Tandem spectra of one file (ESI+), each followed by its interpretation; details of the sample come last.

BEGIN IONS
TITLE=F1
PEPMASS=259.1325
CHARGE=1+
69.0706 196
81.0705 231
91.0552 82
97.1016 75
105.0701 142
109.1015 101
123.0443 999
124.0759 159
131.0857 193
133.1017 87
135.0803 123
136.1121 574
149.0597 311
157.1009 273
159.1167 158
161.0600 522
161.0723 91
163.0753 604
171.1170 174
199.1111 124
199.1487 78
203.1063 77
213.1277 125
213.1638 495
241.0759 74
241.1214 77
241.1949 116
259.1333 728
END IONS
Composition C16H19O3+; not identified further. It comes off at 3.7 min.
Fragment ions: 69.0706: C5H9+; 81.0705: C6H9+; 91.0552: C7H7+; 97.1016: C7H13+; 105.0701: C8H9+; 109.1015: C8H13+; 123.0443: C7H7O2+; 131.0857: C10H11+; 133.1017: C10H13+; 135.0803: C9H11O+; 149.0597: C9H9O2+; 157.1009: C12H13+; 159.1167: C12H15+; 161.0600: C10H9O2+ loss of C6H10O; 163.0753: C10H11O2+ loss of C6H8O; 171.1170: C13H15+ loss of C3H4O3; 203.1063: C13H15O2+ loss of C3H4O; 213.1277: C15H17O+ loss of CH2O2; 259.1333: C16H19O3+ precursor

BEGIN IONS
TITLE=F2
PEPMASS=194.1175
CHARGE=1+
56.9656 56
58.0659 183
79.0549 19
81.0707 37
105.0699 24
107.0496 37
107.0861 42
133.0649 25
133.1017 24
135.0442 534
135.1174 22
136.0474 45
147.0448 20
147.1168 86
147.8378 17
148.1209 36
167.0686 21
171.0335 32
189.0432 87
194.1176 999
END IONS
Composition C11H16NO2+; not identified further. It comes off at 3.7 min.
Fragment ions: 58.0659: C3H8N+; 81.0707: C6H9+; 105.0699: C8H9+ loss of C3H7NO2; 107.0496: C7H7O+ loss of C4H9NO; 107.0861: C8H11+ loss of C3H5NO2; 133.0649: C9H9O+ loss of C2H7NO; 133.1017: C10H13+ loss of CH3NO2; 135.0442: C8H7O2+ loss of C3H9N; 135.1174: C10H15+ loss of CHNO2; 194.1176: C11H16NO2+ precursor
Structure candidates for C11H16NO2 [M]+, most likely first: (4-carboxyphenyl)methyl-trimethylazanium, C[N+](C)(C)Cc1ccc(C(=O)O)cc1: 30%; none of these: 70%

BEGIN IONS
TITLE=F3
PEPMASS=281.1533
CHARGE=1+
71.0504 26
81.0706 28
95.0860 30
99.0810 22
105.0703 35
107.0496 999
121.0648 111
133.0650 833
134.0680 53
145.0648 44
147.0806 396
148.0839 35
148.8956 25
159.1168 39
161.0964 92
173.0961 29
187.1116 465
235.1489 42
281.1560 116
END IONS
Composition C19H21O2+; not identified further. It comes off at 3.7 min.
Fragment ions: 107.0496: C7H7O+; 121.0648: C8H9O+; 133.0650: C9H9O+; 145.0648: C10H9O+; 147.0806: C10H11O+; 161.0964: C11H13O+; 187.1116: C13H15O+ loss of C6H6O; 235.1489: C18H19+ loss of CH2O2; 281.1560: C19H21O2+ precursor

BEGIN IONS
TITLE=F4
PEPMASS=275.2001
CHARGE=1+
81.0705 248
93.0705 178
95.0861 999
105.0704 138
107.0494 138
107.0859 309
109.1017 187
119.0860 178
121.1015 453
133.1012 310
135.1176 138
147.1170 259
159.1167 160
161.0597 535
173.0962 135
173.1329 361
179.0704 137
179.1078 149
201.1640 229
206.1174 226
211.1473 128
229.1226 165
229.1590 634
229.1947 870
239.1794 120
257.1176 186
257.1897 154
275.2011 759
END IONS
Composition C18H27O2+; not identified further. It comes off at 3.8 min.
Fragment ions: 81.0705: C6H9+; 93.0705: C7H9+; 95.0861: C7H11+; 105.0704: C8H9+; 107.0494: C7H7O+; 107.0859: C8H11+; 109.1017: C8H13+; 119.0860: C9H11+; 121.1015: C9H13+; 133.1012: C10H13+; 135.1176: C10H15+; 147.1170: C11H15+; 159.1167: C12H15+; 161.0597: C10H9O2+; 173.0962: C12H13O+; 173.1329: C13H17+; 179.1078: C11H15O2+ loss of C7H12; 201.1640: C15H21+ loss of C3H6O2; 229.1590: C16H21O+ loss of C2H6O; 229.1947: C17H25+ loss of CH2O2; 239.1794: C18H23+ loss of 2 H2O; 257.1897: C18H25O+ loss of H2O; 275.2011: C18H27O2+ precursor

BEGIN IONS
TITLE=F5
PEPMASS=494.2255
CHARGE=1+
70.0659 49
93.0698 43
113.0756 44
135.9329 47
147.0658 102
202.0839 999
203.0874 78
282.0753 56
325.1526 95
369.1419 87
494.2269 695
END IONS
Not annotated. It comes off at 3.8 min.

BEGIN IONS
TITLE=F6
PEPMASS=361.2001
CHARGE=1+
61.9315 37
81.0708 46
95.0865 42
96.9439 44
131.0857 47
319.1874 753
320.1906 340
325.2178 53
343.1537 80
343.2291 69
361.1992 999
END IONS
No confident match or formula. It comes off at 3.8 min.

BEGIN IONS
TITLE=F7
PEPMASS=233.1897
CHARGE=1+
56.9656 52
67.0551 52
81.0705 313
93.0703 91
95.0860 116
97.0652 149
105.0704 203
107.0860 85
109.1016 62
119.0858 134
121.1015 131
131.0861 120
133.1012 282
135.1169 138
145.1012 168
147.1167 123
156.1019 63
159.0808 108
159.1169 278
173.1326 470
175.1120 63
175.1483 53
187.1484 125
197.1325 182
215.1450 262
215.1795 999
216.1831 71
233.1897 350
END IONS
Composition C16H25O+; not identified further. It comes off at 3.8 min.
Fragment ions: 67.0551: C5H7+; 81.0705: C6H9+; 93.0703: C7H9+; 95.0860: C7H11+; 97.0652: C6H9O+; 105.0704: C8H9+; 107.0860: C8H11+; 109.1016: C8H13+; 119.0858: C9H11+; 121.1015: C9H13+; 131.0861: C10H11+; 133.1012: C10H13+; 135.1169: C10H15+ loss of C6H10O; 145.1012: C11H13+ loss of C5H12O; 147.1167: C11H15+ loss of C5H10O; 159.1169: C12H15+ loss of C4H10O; 173.1326: C13H17+ loss of C3H8O; 175.1120: C12H15O+ loss of C4H10; 175.1483: C13H19+ loss of C3H6O; 187.1484: C14H19+ loss of C2H6O; 215.1795: C16H23+ loss of H2O; 233.1897: C16H25O+ precursor

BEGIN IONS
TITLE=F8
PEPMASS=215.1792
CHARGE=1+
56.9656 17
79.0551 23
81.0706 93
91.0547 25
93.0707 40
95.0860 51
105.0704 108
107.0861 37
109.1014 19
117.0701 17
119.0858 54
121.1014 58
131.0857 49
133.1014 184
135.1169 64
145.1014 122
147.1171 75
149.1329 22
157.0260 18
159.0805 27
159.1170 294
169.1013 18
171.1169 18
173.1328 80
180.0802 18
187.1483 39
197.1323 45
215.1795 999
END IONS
Composition C16H23+; not identified further. It comes off at 3.8 min.
Fragment ions: 79.0551: C6H7+; 81.0706: C6H9+; 91.0547: C7H7+; 93.0707: C7H9+; 95.0860: C7H11+; 105.0704: C8H9+; 107.0861: C8H11+; 109.1014: C8H13+; 117.0701: C9H9+ loss of C7H14; 119.0858: C9H11+ loss of C7H12; 121.1014: C9H13+ loss of C7H10; 131.0857: C10H11+ loss of C6H12; 133.1014: C10H13+ loss of C6H10; 135.1169: C10H15+ loss of C6H8; 145.1014: C11H13+ loss of C5H10; 147.1171: C11H15+ loss of C5H8; 149.1329: C11H17+ loss of C5H6; 159.1170: C12H15+ loss of C4H8; 171.1169: C13H15+ loss of C3H8; 173.1328: C13H17+ loss of C3H6; 187.1483: C14H19+ loss of C2H4; 215.1795: C16H23+ precursor

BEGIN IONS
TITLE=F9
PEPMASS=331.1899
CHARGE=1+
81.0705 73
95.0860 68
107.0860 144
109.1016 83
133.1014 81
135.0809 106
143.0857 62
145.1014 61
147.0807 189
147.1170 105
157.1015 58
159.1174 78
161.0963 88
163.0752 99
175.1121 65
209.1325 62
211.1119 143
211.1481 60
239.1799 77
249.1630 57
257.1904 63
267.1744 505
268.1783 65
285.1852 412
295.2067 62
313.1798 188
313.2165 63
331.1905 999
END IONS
Composition C20H27O4+; not identified further. It comes off at 3.8 min.
Fragment ions: 81.0705: C6H9+; 95.0860: C7H11+; 107.0860: C8H11+; 109.1016: C8H13+; 133.1014: C10H13+; 135.0809: C9H11O+; 143.0857: C11H11+; 145.1014: C11H13+; 147.0807: C10H11O+; 147.1170: C11H15+; 157.1015: C12H13+; 159.1174: C12H15+; 161.0963: C11H13O+; 163.0752: C10H11O2+; 175.1121: C12H15O+; 209.1325: C16H17+; 211.1119: C15H15O+; 211.1481: C16H19+; 239.1799: C18H23+ loss of C2H4O4; 257.1904: C18H25O+ loss of C2H2O3; 267.1744: C19H23O+ loss of CH2O2 + H2O; 285.1852: C19H25O2+ loss of CH2O2; 313.1798: C20H25O3+ loss of H2O; 331.1905: C20H27O4+ precursor

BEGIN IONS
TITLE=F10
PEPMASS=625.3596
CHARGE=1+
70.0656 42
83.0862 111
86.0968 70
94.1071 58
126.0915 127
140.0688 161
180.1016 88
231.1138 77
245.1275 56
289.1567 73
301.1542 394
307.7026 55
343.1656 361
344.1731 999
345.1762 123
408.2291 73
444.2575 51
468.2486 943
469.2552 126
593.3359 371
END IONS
Ion C34H49N4O7+, likely [M+H]+ of C34H48N4O7; structure open. Likely class: Tetrapyrroles and derivatives. It comes off at 3.8 min.
Fragment ions: 70.0656: C4H8N+; 83.0862: C6H11+; 86.0968: C5H12N+; 126.0915: C7H12NO+; 140.0688: C5H8N4O+•; 180.1016: C10H14NO2+; 231.1138: C13H15N2O2+; 343.1656: C19H23N2O4+; 344.1731: C19H24N2O4+•; 408.2291: C24H30N3O3+; 593.3359: C33H45N4O6+ loss of CH4O

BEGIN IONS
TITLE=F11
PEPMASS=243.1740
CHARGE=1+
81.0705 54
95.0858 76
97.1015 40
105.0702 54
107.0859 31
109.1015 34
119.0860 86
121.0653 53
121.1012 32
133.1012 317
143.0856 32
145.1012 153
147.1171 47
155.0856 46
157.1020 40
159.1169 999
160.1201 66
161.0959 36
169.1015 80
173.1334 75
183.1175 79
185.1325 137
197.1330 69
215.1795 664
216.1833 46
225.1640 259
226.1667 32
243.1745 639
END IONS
Composition C17H23O+; not identified further. It comes off at 3.9 min.
Fragment ions: 81.0705: C6H9+; 95.0858: C7H11+; 105.0702: C8H9+; 119.0860: C9H11+; 121.0653: C8H9O+; 133.1012: C10H13+; 145.1012: C11H13+ loss of C6H10O; 147.1171: C11H15+ loss of C6H8O; 155.0856: C12H11+ loss of C5H12O; 159.1169: C12H15+ loss of C5H8O; 169.1015: C13H13+ loss of C4H10O; 173.1334: C13H17+ loss of C4H6O; 183.1175: C14H15+ loss of C3H8O; 185.1325: C14H17+ loss of C3H6O; 197.1330: C15H17+ loss of C2H6O; 215.1795: C16H23+ loss of CO; 225.1640: C17H21+ loss of H2O; 243.1745: C17H23O+ precursor

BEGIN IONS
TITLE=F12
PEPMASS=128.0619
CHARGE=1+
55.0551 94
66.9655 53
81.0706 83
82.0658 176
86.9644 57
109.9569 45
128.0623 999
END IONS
No annotation. It comes off at 3.9 min.

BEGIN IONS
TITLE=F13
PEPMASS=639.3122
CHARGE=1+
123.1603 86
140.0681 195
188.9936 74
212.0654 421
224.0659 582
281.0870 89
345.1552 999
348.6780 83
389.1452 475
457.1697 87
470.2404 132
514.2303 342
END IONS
Unknown. It comes off at 3.9 min.

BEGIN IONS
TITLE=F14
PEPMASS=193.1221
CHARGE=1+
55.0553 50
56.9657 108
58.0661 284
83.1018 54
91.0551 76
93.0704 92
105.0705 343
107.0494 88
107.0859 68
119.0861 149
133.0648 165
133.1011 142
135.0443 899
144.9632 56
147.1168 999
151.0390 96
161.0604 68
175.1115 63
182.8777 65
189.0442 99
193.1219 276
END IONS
Ion C12H17O2+, likely [M+H]+ of C12H16O2; structure open. It comes off at 3.9 min.
Fragment ions: 91.0551: C7H7+; 93.0704: C7H9+; 105.0705: C8H9+ loss of C4H8O2; 107.0494: C7H7O+ loss of C5H10O; 107.0859: C8H11+ loss of C4H6O2; 119.0861: C9H11+ loss of C3H6O2; 133.0648: C9H9O+ loss of C3H8O; 133.1011: C10H13+ loss of C2H4O2; 135.0443: C8H7O2+ loss of C4H10; 147.1168: C11H15+ loss of CH2O2; 175.1115: C12H15O+ loss of H2O; 193.1219: C12H17O2+ precursor
Structure candidates for C12H16O2 [M+H]+, most likely first: Senkyunolide A, CCCCC1OC(=O)C2=C1CCC=C2: 37%; 5-methyl-2-oxatricyclo[6.3.1.04,12]dodec-7-en-3-one, CC1CC=C2CCCC3OC(=O)C1C23: 8%; CCC1(C)C2OC(=O)C3C=CCCC321: 3%; none of these: 52%

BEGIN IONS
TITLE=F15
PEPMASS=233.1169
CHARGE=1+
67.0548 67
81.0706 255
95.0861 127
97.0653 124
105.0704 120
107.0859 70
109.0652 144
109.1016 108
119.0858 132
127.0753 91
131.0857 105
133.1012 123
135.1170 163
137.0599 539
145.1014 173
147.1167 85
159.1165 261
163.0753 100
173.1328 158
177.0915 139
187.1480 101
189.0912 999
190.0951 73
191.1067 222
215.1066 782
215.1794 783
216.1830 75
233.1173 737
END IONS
Composition C14H17O3+; not identified further. It comes off at 3.9 min.
Fragment ions: 67.0548: C5H7+; 81.0706: C6H9+; 95.0861: C7H11+; 97.0653: C6H9O+; 105.0704: C8H9+; 107.0859: C8H11+; 109.0652: C7H9O+; 109.1016: C8H13+; 119.0858: C9H11+; 127.0753: C7H11O2+; 131.0857: C10H11+; 133.1012: C10H13+; 135.1170: C10H15+ loss of C4H2O3; 137.0599: C8H9O2+ loss of C6H8O; 145.1014: C11H13+ loss of C3H4O3; 147.1167: C11H15+ loss of C3H2O3; 159.1165: C12H15+ loss of C2H2O3; 163.0753: C10H11O2+ loss of C4H6O; 177.0915: C11H13O2+ loss of C3H4O; 189.0912: C12H13O2+ loss of C2H4O; 191.1067: C12H15O2+ loss of C2H2O; 215.1066: C14H15O2+ loss of H2O; 233.1173: C14H17O3+ precursor
Structure candidates for C14H18O4 [M+H-H2O]+, most likely first: delta-CEHC, Cc1cc(O)cc2c1OC(C)(CCC(=O)O)CC2: 15%; none of these: 85%

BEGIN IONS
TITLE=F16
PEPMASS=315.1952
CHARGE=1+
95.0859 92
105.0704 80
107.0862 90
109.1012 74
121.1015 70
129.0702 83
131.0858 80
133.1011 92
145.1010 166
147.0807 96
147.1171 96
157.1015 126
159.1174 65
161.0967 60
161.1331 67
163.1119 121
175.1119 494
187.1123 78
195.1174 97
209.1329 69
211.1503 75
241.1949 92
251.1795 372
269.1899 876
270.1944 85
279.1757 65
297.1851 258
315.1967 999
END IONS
Composition C20H27O3+; not identified further. It comes off at 3.9 min.
Fragment ions: 95.0859: C7H11+; 105.0704: C8H9+; 107.0862: C8H11+; 109.1012: C8H13+; 121.1015: C9H13+; 129.0702: C10H9+; 131.0858: C10H11+; 133.1011: C10H13+; 145.1010: C11H13+; 147.0807: C10H11O+; 147.1171: C11H15+; 157.1015: C12H13+; 159.1174: C12H15+; 161.0967: C11H13O+; 161.1331: C12H17+; 163.1119: C11H15O+; 175.1119: C12H15O+; 187.1123: C13H15O+; 195.1174: C15H15+; 209.1329: C16H17+; 241.1949: C18H25+ loss of C2H2O3; 251.1795: C19H23+ loss of CH2O2 + H2O; 269.1899: C19H25O+ loss of CH2O2; 279.1757: C20H23O+ loss of 2 H2O; 297.1851: C20H25O2+ loss of H2O; 315.1967: C20H27O3+ precursor

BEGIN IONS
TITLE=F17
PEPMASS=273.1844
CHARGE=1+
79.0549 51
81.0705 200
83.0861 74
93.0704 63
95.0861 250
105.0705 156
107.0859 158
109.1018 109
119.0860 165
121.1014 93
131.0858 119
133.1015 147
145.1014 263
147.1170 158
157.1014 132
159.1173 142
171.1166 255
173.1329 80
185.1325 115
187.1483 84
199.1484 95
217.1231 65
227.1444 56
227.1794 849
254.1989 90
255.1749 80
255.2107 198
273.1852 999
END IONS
Composition C18H25O2+; not identified further. It comes off at 3.9 min.
Fragment ions: 79.0549: C6H7+; 81.0705: C6H9+; 83.0861: C6H11+; 93.0704: C7H9+; 95.0861: C7H11+; 105.0705: C8H9+; 107.0859: C8H11+; 109.1018: C8H13+; 119.0860: C9H11+; 121.1014: C9H13+; 131.0858: C10H11+; 133.1015: C10H13+; 145.1014: C11H13+; 147.1170: C11H15+; 157.1014: C12H13+; 159.1173: C12H15+; 171.1166: C13H15+; 173.1329: C13H17+; 185.1325: C14H17+ loss of C4H8O2; 187.1483: C14H19+ loss of C4H6O2; 199.1484: C15H19+ loss of C3H6O2; 217.1231: C14H17O2+ loss of C4H8; 227.1444: C16H19O+ loss of C2H6O; 227.1794: C17H23+ loss of CH2O2; 255.1749: C18H23O+ loss of H2O; 273.1852: C18H25O2+ precursor

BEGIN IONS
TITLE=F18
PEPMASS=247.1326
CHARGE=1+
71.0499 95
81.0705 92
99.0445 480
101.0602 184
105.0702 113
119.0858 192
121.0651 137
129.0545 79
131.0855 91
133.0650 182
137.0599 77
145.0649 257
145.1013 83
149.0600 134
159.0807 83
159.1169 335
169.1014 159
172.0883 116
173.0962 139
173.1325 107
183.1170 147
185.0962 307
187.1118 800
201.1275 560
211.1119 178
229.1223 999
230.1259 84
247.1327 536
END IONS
Composition C15H19O3+; not identified further. It comes off at 4.0 min.
Fragment ions: 71.0499: C4H7O+; 81.0705: C6H9+; 99.0445: C5H7O2+; 101.0602: C5H9O2+; 105.0702: C8H9+; 119.0858: C9H11+; 121.0651: C8H9O+; 129.0545: C6H9O3+; 131.0855: C10H11+; 133.0650: C9H9O+; 137.0599: C8H9O2+; 145.0649: C10H9O+; 145.1013: C11H13+; 149.0600: C9H9O2+ loss of C6H10O; 159.0807: C11H11O+ loss of C4H8O2; 159.1169: C12H15+ loss of C3H4O3; 169.1014: C13H13+ loss of C2H6O3; 172.0883: C12H12O+•; 173.0962: C12H13O+ loss of C3H6O2; 173.1325: C13H17+ loss of C2H2O3; 183.1170: C14H15+ loss of CH2O2 + H2O; 185.0962: C13H13O+ loss of C2H6O2; 187.1118: C13H15O+ loss of C2H4O2; 201.1275: C14H17O+ loss of CH2O2; 211.1119: C15H15O+ loss of 2 H2O; 229.1223: C15H17O2+ loss of H2O; 247.1327: C15H19O3+ precursor

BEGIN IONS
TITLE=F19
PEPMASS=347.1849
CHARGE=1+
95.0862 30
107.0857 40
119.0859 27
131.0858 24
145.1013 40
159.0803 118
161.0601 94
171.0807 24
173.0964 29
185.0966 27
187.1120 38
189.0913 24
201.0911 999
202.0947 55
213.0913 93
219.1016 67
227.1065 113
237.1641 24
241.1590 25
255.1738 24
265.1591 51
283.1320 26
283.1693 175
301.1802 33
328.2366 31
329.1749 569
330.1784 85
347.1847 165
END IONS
Composition C20H27O5+; not identified further. Likely class: Prenol lipids. It comes off at 4.0 min.
Fragment ions: 107.0857: C8H11+; 159.0803: C11H11O+; 161.0601: C10H9O2+; 201.0911: C13H13O2+; 213.0913: C14H13O2+; 219.1016: C13H15O3+; 227.1065: C15H15O2+; 265.1591: C19H21O+ loss of CH6O4; 283.1693: C19H23O2+ loss of CH2O2 + H2O; 329.1749: C20H25O4+ loss of H2O; 347.1847: C20H27O5+ precursor

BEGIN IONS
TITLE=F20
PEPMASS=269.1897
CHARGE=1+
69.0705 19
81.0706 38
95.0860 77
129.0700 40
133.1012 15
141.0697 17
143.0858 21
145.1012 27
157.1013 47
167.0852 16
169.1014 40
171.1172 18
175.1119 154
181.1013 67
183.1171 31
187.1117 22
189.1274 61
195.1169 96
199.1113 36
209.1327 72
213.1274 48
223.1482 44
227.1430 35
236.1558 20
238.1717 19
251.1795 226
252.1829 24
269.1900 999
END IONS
Composition C19H25O+; not identified further. It comes off at 4.0 min.
Fragment ions: 69.0705: C5H9+; 81.0706: C6H9+; 95.0860: C7H11+; 129.0700: C10H9+; 133.1012: C10H13+; 141.0697: C11H9+; 143.0858: C11H11+; 145.1012: C11H13+; 157.1013: C12H13+; 167.0852: C13H11+; 169.1014: C13H13+; 171.1172: C13H15+ loss of C6H10O; 175.1119: C12H15O+ loss of C7H10; 181.1013: C14H13+ loss of C5H12O; 183.1171: C14H15+ loss of C5H10O; 187.1117: C13H15O+ loss of C6H10; 189.1274: C13H17O+ loss of C6H8; 195.1169: C15H15+ loss of C4H10O; 199.1113: C14H15O+ loss of C5H10; 209.1327: C16H17+ loss of C3H8O; 213.1274: C15H17O+ loss of C4H8; 223.1482: C17H19+ loss of C2H6O; 227.1430: C16H19O+ loss of C3H6; 251.1795: C19H23+ loss of H2O; 269.1900: C19H25O+ precursor

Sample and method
Species: Rattus norvegicus
Instrument: Q Exactive
Preparation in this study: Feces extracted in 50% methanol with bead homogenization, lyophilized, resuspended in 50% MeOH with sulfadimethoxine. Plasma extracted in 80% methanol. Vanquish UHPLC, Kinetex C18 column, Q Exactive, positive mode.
This injection: method: C18 reverse phase, positive mode, Q Exactive; extract: methanol-water methanol-water (1:1); strain: Sprague Dawley; material: feces; latitude and longitude as deposited: 42.06 N, 87.67 W; treatment: control diet; time: time point 2
Data set: ONR Primary - Stool and Plasma
